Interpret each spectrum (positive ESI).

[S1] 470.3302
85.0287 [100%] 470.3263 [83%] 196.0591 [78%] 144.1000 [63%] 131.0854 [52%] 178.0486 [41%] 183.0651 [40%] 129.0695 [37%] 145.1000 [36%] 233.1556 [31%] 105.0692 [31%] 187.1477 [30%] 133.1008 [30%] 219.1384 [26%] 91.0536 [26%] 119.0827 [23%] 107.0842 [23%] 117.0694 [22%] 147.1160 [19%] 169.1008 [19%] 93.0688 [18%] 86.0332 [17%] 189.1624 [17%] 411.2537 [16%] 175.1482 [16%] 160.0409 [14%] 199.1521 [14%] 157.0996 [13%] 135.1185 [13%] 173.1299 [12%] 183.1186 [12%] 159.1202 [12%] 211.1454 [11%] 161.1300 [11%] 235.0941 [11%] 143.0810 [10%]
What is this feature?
Composition C29H44NO4+; not identified further. Confidence 0.98. RT 428 s.
Fragment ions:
  470.3263: C29H44NO4+ (precursor)
  411.2537: C26H35O4+ (C3H9N lost)
  219.1384: C14H19O2+
  196.0591: C9H10NO4+
  189.1624: C14H21+
  187.1477: C14H19+
  183.0651: C9H11O4+
  178.0486: C9H8NO3+
  175.1482: C13H19+
  169.1008: C13H13+
  147.1160: C11H15+
  145.1000: C11H13+
  133.1008: C10H13+
  131.0854: C10H11+
  129.0695: C10H9+
  117.0694: C9H9+
  105.0692: C8H9+
  93.0688: C7H9+
  91.0536: C7H7+
  85.0287: C4H5O2+

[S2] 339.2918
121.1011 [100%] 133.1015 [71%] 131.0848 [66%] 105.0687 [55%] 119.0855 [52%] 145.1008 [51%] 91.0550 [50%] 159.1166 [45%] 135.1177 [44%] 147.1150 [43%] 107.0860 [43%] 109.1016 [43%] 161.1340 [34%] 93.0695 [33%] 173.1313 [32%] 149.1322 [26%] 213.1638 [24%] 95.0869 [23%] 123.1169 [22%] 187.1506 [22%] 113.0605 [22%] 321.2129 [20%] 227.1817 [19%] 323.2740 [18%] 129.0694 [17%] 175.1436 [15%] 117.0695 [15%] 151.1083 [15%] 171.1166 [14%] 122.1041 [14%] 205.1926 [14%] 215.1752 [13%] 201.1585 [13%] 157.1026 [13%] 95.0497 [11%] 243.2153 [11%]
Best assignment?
Composition C21H39O3+; not identified further. Confidence 0.91. RT 533 s.
Fragment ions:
  173.1313: C13H17+
  171.1166: C13H15+
  159.1166: C12H15+
  149.1322: C11H17+
  145.1008: C11H13+
  133.1015: C10H13+
  131.0848: C10H11+
  129.0694: C10H9+
  123.1169: C9H15+
  121.1011: C9H13+
  119.0855: C9H11+
  117.0695: C9H9+
  109.1016: C8H13+
  107.0860: C8H11+
  95.0497: C6H7O+
  93.0695: C7H9+
  91.0550: C7H7+

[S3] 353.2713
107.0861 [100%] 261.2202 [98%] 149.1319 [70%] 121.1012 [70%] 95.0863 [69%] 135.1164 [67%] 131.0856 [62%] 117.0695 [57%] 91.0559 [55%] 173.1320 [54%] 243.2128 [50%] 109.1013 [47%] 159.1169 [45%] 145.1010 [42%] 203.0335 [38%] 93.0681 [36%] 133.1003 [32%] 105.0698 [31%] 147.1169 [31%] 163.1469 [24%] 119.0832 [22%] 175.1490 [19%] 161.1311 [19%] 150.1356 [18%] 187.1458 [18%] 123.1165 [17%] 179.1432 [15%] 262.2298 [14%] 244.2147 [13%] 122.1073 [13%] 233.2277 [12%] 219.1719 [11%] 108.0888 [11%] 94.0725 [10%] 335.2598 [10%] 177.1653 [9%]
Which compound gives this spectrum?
Ion C21H37O4+, likely [M+H]+ of C21H36O4; structure open. Confidence 0.92. RT 408 s.
Fragment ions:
  262.2298: C18H30O+•
  261.2202: C18H29O+ (C3H8O3 lost)
  179.1432: C12H19O+
  173.1320: C13H17+
  163.1469: C12H19+
  159.1169: C12H15+
  149.1319: C11H17+
  147.1169: C11H15+
  145.1010: C11H13+
  135.1164: C10H15+
  133.1003: C10H13+
  131.0856: C10H11+
  123.1165: C9H15+
  121.1012: C9H13+
  117.0695: C9H9+
  109.1013: C8H13+
  107.0861: C8H11+
  105.0698: C8H9+
  95.0863: C7H11+

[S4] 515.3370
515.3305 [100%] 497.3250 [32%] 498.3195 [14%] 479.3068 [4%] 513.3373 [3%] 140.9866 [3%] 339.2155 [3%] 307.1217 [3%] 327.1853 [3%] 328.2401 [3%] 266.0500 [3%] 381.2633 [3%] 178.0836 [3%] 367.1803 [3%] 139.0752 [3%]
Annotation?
Ion C29H48NaO6+, likely [M+Na]+ of C29H48O6; structure open. Confidence 0.93. RT 472 s.
Fragment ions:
  515.3305: C29H48NaO6+ (precursor)
  497.3250: C29H46NaO5+ (H2O lost)
  381.2633: C22H37O5+
  339.2155: C19H31O5+
  139.0752: C8H11O2+

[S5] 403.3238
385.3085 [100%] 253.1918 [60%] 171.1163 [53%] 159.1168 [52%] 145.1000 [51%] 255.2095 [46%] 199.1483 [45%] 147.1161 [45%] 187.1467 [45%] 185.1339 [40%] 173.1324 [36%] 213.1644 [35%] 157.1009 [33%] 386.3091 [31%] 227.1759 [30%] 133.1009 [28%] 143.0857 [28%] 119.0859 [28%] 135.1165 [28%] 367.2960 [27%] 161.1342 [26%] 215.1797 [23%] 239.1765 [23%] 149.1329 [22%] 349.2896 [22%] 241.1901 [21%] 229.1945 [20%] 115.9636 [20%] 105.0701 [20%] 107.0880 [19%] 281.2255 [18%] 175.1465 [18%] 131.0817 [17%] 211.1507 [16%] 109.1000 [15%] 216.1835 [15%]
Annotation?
Composition C26H43O3+; not identified further. Likely class: Steroids and steroid derivatives. Confidence 0.99. RT 305 s.
Fragment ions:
  385.3085: C26H41O2+ (H2O lost)
  349.2896: C26H37+ (3 H2O lost)
  255.2095: C19H27+
  229.1945: C17H25+
  215.1797: C16H23+
  199.1483: C15H19+
  173.1324: C13H17+
  171.1163: C13H15+
  159.1168: C12H15+
  157.1009: C12H13+
  149.1329: C11H17+
  147.1161: C11H15+
  145.1000: C11H13+
  143.0857: C11H11+
  135.1165: C10H15+
  133.1009: C10H13+
  119.0859: C9H11+
  109.1000: C8H13+
  105.0701: C8H9+
Structure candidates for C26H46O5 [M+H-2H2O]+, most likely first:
  CC(CCC(O)CCO)C1CCC2C3C(O)CC4CC(O)CCC4(C)C3CC(O)C12C (9%)
  CC(CC(O)CCCO)C1CCC2C3C(O)CC4CC(O)CCC4(C)C3CC(O)C12C (5%)
  CC(O)C(O)CCC(C)C1CCC2C3C(O)CC4CC(O)CCC4(C)C3CC(O)C12C (4%)
  not listed (82%)

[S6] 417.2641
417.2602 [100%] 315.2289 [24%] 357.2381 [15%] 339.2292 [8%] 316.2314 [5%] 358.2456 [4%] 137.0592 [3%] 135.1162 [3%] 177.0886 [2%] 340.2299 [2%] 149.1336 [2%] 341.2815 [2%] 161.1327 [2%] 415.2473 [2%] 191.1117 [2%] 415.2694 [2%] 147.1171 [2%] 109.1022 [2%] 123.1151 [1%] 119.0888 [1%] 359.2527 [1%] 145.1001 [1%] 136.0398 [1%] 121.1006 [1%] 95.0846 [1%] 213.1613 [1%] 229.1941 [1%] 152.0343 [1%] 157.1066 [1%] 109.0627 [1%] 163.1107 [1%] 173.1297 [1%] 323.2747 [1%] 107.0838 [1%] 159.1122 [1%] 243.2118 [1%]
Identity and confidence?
Ion C23H38NaO5+, likely [M+Na]+ of C23H38O5; structure open. Confidence 0.92. RT 505 s.
Fragment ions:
  417.2602: C23H38NaO5+ (precursor)
  358.2456: C21H35NaO3+•
  357.2381: C21H34NaO3+ (C2H4O2 lost)
  339.2292: C21H32NaO2+ (C2H6O3 lost)
  315.2289: C19H32NaO2+
  229.1941: C17H25+
  177.0886: C9H14NaO2+
  163.1107: C11H15O+
  161.1327: C12H17+
  147.1171: C11H15+
  145.1001: C11H13+
  137.0592: C8H9O2+
  135.1162: C10H15+
  121.1006: C9H13+
  109.0627: C5H10NaO+
  95.0846: C7H11+

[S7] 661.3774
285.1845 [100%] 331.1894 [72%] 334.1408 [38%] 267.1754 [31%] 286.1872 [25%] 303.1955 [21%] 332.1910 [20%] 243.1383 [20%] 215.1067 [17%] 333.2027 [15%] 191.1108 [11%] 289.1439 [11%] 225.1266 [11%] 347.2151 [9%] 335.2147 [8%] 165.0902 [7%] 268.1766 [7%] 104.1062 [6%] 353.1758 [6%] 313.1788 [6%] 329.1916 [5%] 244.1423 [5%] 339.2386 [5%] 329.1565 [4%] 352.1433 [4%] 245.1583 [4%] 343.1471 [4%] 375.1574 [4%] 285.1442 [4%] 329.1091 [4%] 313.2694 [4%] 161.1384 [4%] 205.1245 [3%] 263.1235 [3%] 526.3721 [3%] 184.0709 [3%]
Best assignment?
Composition C40H53O8+; not identified further. Confidence 0.99. RT 413 s.
Fragment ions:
  339.2386: C16H35O7+
  334.1408: C18H22O6+•
  331.1894: C20H27O4+
  313.1788: C20H25O3+
  303.1955: C19H27O3+
  289.1439: C17H21O4+
  285.1845: C19H25O2+
  243.1383: C16H19O2+
  225.1266: C16H17O+
  215.1067: C14H15O2+
  165.0902: C10H13O2+

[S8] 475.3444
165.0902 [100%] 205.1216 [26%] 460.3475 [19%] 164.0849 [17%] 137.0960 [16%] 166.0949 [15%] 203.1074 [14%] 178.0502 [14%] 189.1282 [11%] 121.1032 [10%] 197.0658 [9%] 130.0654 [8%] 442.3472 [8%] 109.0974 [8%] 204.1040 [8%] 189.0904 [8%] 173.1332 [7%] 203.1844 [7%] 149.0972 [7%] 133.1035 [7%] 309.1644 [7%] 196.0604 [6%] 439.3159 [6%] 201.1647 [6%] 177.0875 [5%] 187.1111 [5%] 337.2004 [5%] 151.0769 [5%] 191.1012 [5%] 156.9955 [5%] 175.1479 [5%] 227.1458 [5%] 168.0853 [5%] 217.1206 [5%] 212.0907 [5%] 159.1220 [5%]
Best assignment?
Composition C29H47O5+; not identified further. Confidence 0.92. RT 472 s.
Fragment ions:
  337.2004: C19H29O5+
  205.1216: C13H17O2+
  189.0904: C12H13O2+
  187.1111: C13H15O+
  175.1479: C13H19+
  165.0902: C10H13O2+
  137.0960: C9H13O+

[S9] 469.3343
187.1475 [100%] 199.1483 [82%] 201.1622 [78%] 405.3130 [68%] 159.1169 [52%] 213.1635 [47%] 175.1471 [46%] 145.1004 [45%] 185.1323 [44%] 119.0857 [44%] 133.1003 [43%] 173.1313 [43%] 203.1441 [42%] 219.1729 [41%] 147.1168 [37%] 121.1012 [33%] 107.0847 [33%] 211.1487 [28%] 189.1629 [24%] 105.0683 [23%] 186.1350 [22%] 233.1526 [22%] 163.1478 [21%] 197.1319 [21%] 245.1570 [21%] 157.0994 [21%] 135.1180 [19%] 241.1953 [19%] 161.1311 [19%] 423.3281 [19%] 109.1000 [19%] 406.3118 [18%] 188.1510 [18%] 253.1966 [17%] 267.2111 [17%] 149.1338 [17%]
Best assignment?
Composition C30H45O4+; not identified further. Likely class: Prenol lipids. Confidence 1.00. RT 279 s.
Fragment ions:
  405.3130: C29H41O+ (CH2O2 + H2O lost)
  267.2111: C20H27+
  241.1953: C18H25+
  233.1526: C15H21O2+
  219.1729: C15H23O+
  213.1635: C16H21+
  199.1483: C15H19+
  197.1319: C15H17+
  189.1629: C14H21+
  187.1475: C14H19+
  185.1323: C14H17+
  175.1471: C13H19+
  173.1313: C13H17+
  163.1478: C12H19+
  159.1169: C12H15+
  147.1168: C11H15+
  145.1004: C11H13+
  133.1003: C10H13+
  121.1012: C9H13+
  119.0857: C9H11+
  109.1000: C8H13+
  107.0847: C8H11+

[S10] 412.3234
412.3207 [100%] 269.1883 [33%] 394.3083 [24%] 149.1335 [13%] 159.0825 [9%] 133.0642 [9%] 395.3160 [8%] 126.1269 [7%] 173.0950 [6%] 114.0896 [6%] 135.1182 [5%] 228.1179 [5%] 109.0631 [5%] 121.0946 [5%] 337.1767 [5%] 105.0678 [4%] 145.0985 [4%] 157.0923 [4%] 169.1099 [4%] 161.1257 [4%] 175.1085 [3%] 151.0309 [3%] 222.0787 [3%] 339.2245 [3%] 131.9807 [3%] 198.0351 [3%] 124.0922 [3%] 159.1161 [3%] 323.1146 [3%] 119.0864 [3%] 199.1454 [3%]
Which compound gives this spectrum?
Composition C27H42NO2+; not identified further. Likely class: Steroids and steroid derivatives. Confidence 0.99. RT 295 s.
Fragment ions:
  412.3207: C27H42NO2+ (precursor)
  395.3160: C27H41NO+•
  394.3083: C27H40NO+ (H2O lost)
  269.1883: C19H25O+
  173.0950: C12H13O+
  159.1161: C12H15+
  133.0642: C9H9O+
  126.1269: C8H16N+

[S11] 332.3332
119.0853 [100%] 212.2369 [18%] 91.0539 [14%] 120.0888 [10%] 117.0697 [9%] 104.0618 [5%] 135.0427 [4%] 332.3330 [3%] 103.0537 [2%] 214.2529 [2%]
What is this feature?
Composition C23H42N+; not identified further. Confidence 1.00. RT 465 s.
Fragment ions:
  332.3330: C23H42N+ (precursor)
  212.2369: C14H30N+
  119.0853: C9H11+
  117.0697: C9H9+
  91.0539: C7H7+

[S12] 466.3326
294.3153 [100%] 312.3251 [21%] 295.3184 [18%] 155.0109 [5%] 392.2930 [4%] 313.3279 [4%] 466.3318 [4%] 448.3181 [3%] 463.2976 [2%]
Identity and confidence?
Lipid LPE O-18:1 (C23H48NO6P, [M+H]+), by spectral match. (ether lysophosphatidylethanolamine). RT 531 s.
Fragment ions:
  466.3318: C23H49NO6P+ (precursor)
  448.3181: C23H47NO5P+ (H2O lost)
  392.2930: C20H43NO4P+ (C3H6O2 lost)
  312.3251: C20H42NO+
  294.3153: C20H40N+
  155.0109: C3H8O5P+

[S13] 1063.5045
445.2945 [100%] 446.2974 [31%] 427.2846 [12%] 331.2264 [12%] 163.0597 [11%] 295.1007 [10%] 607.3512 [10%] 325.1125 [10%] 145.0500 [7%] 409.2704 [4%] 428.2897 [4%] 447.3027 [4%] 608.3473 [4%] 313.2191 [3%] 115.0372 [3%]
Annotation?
Ion C50H79O24+, likely [M+H]+ of C50H78O24; structure open. Likely class: Steroids and steroid derivatives. Confidence 0.97. RT 257 s.
Fragment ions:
  607.3512: C26H55O15+
  445.2945: C27H41O5+
  427.2846: C27H39O4+
  331.2264: C21H31O3+
  325.1125: C12H21O10+
  295.1007: C11H19O9+
  163.0597: C6H11O5+
  145.0500: C6H9O4+
Structure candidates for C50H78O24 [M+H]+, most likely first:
  CC1CCC2(OC1)OC1CC3C4CCC5CC(OC6OC(CO)C(OC7OC(CO)C(O)C(OC8OCC(O)C(O)C8O)C7OC7OC(CO)C(O)C(O)C7O)C(O)C6O)C(O)CC5(C)C4=CC(=O)C3(C)C1C2C (30%)
  not listed (70%)

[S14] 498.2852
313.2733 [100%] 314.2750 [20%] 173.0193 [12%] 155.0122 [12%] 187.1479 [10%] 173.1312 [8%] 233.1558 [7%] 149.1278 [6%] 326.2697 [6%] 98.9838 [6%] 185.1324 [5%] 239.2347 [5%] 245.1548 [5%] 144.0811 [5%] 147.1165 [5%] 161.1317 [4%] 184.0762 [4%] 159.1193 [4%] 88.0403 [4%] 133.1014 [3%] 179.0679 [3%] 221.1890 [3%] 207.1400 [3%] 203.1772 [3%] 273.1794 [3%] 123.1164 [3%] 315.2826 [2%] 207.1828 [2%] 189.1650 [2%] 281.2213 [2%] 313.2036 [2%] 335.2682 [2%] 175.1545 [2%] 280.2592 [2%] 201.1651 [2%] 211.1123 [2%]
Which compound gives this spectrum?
Composition C22H45NO9P+; not identified further. Likely class: Glycerophospholipids. Confidence 1.00. RT 417 s.
Fragment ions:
  326.2697: C19H36NO3+
  313.2733: C19H37O3+
  187.1479: C14H19+
  185.1324: C14H17+
  173.1312: C13H17+
  147.1165: C11H15+
  144.0811: C10H10N+
  98.9838: H4O4P+

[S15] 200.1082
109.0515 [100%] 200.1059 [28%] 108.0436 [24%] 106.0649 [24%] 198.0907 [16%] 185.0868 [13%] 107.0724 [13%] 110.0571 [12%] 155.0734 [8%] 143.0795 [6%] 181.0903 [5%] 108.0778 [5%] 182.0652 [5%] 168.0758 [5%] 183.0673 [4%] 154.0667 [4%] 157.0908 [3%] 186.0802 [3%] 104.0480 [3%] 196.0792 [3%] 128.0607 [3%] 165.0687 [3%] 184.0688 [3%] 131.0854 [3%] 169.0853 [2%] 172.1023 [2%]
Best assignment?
Ion C13H14NO+, likely [M+H]+ of C13H13NO; structure open. Likely class: Benzene and substituted derivatives. Confidence 0.96. RT 303 s.
Fragment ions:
  200.1059: C13H14NO+ (precursor)
  109.0515: C6H7NO+•
  108.0436: C6H6NO+ (C7H8 lost)
  107.0724: C7H9N+•
  106.0649: C7H8N+ (C6H6O lost)

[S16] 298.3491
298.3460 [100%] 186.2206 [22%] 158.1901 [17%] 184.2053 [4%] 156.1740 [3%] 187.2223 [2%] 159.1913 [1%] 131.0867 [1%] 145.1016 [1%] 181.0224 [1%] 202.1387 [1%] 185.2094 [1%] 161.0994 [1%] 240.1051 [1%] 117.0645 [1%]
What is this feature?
Composition C20H44N+; not identified further. Confidence 1.00. RT 451 s.
Fragment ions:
  298.3460: C20H44N+ (precursor)
  186.2206: C12H28N+
  184.2053: C12H26N+
  158.1901: C10H24N+
  156.1740: C10H22N+

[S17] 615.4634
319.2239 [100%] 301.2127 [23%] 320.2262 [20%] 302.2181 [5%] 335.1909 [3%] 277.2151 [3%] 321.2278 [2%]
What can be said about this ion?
Composition C36H64NaO6+; not identified further. Confidence 0.96. RT 458 s.
Fragment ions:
  319.2239: C18H32NaO3+
  301.2127: C18H30NaO2+

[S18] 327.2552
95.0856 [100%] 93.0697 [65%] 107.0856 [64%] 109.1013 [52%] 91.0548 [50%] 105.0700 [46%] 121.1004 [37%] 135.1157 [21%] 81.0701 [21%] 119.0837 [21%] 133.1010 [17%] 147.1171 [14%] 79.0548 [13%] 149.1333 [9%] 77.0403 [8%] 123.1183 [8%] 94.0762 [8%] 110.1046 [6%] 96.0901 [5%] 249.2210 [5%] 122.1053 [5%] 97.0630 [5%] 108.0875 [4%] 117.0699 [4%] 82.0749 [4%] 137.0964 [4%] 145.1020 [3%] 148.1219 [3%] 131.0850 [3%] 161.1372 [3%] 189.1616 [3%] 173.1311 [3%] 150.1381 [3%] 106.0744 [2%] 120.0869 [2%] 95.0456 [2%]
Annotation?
Ion C19H35O4+, likely [M+H]+ of C19H34O4; structure open. Likely class: Fatty Acyls. Confidence 0.80. RT 449 s.
Fragment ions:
  249.2210: C17H29O+ (C2H6O3 lost)
  147.1171: C11H15+
  135.1157: C10H15+
  133.1010: C10H13+
  121.1004: C9H13+
  109.1013: C8H13+
  107.0856: C8H11+
  105.0700: C8H9+
  95.0856: C7H11+
  93.0697: C7H9+
  91.0548: C7H7+
  81.0701: C6H9+
  79.0548: C6H7+
Structure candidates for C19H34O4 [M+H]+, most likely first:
  Avocadyne Acetate, C#CCCCCCCCCCCCC(O)CC(O)COC(C)=O (30%)
  1,2-dihydroxyheptadec-16-yn-4-yl acetate, C#CCCCCCCCCCCCC(CC(O)CO)OC(C)=O (5%)
  not listed (65%)

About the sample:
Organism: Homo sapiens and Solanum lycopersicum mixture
Acquired on: maXis
Material: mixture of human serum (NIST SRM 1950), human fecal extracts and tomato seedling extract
Serum percent: 0
Extract: 70/30 methanol/water, SPE Oasis HLB
Project: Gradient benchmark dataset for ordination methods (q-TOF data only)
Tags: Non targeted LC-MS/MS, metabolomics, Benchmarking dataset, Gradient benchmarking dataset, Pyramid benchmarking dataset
